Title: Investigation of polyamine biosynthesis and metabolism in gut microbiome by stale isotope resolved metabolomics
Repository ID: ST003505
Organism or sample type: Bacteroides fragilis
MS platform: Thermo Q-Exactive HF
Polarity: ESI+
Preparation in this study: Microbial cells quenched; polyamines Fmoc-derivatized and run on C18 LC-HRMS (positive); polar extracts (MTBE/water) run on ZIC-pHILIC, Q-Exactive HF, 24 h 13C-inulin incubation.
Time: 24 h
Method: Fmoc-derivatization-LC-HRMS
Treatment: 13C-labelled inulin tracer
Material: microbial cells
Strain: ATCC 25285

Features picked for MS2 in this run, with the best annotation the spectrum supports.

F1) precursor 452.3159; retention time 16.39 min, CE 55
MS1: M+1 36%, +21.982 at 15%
57.0707:5[C4H9+] 88.0399:3 178.0779:47[C14H10+•] 179.0858:100[C14H11+] 180.0891:7 212.2377:2 230.2481:7[C14H32NO+] 256.2271:4
Result: The ion is C29H42NO3+. Likely class: Fluorenes.

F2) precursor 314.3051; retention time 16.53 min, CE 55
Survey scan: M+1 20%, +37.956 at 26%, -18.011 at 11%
55.0551:36[C4H7+] 56.0503:60[C3H6N+] 57.0343:28[C3H5O+] 57.0707:100[C4H9+] 60.0452:38[C2H6NO+] 67.0549:37[C5H7+] 69.0706:26[C5H9+] 71.0862:28[C5H11+] 81.0706:41[C6H9+] 83.0861:17[C6H11+] 86.0605:20[C4H8NO+] 95.0860:44[C7H11+] 268.3002:33[C18H38N+] 284.2942:46
Result: The ion is C19H40NO2+.

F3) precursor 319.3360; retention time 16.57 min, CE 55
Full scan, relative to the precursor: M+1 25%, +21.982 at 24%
55.0550:10[C4H7+] 57.0707:6[C4H9+] 67.0550:73[C5H7+] 69.0707:11[C5H9+] 79.0548:15[C6H7+] 81.0705:100[C6H9+] 83.0861:8[C6H11+] 93.0704:12[C7H9+] 95.0861:84[C7H11+] 105.0702:5 107.0858:6[C8H11+] 109.1016:31[C8H13+] 121.1014:6[C9H13+] 123.1170:8[C9H15+]
Result: The ion is C23H43+.

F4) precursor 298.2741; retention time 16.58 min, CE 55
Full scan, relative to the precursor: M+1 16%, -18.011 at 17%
55.0551:72[C4H7+] 56.0503:28 57.0707:78[C4H9+] 60.0452:26 67.0550:71[C5H7+] 69.0706:82[C5H9+] 70.0659:36 71.0863:37[C5H11+] 81.0706:86[C6H9+] 83.0861:43[C6H11+] 95.0861:100[C7H11+] 109.1015:26[C8H13+] 203.1271:46 280.2999:50
Result: The ion is C18H36NO2+.

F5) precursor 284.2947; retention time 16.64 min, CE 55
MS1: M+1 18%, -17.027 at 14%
55.0550:41[C4H7+] 56.9656:28 57.0707:100[C4H9+] 69.0706:50[C5H9+] 71.0863:30[C5H11+] 81.0706:71[C6H9+] 88.0762:27[C4H10NO+] 95.0861:60[C7H11+] 178.0778:72 179.0857:60 219.9849:27 220.9816:27 266.2847:32[C18H36N+] 284.2951:42[C18H38NO+ (precursor)]
Result: The ion is C18H38NO+.
Possible structures for C18H37NO [M+H]+ (probability): 1-aminooctadecan-2-one, CCCCCCCCCCCCCCCCC(=O)CN, p=0.38; 1-deoxy-3-dehydrosphinganine, CCCCCCCCCCCCCCCC(=O)C(C)N, p=0.03; other, p=0.59

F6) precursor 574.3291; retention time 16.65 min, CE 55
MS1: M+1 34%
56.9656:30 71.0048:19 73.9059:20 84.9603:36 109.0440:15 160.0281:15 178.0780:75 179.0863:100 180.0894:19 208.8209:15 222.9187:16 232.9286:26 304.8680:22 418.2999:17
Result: No confident match or formula.

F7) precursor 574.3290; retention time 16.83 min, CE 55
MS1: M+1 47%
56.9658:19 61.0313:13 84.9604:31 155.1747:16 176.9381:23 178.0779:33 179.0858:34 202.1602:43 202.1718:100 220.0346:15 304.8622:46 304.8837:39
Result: Unassigned.

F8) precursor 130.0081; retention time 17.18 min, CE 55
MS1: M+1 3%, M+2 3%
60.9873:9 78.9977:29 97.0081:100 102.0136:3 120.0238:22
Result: Unknown.

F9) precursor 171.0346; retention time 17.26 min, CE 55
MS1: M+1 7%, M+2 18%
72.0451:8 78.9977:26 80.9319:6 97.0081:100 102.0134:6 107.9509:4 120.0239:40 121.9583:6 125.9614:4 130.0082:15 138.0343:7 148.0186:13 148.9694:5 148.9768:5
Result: Unassigned.

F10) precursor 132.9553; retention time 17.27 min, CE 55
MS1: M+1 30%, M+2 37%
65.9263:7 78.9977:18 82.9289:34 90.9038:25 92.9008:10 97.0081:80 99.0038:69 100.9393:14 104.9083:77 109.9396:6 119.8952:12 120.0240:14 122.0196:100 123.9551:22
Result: Unassigned.

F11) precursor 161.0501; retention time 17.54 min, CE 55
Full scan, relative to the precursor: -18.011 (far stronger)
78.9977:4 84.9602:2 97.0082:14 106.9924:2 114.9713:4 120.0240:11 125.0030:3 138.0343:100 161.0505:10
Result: Not annotated.

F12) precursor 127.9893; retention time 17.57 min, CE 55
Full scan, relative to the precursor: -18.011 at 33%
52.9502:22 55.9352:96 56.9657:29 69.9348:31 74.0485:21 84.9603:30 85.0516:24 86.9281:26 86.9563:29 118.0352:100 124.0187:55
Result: Not annotated.
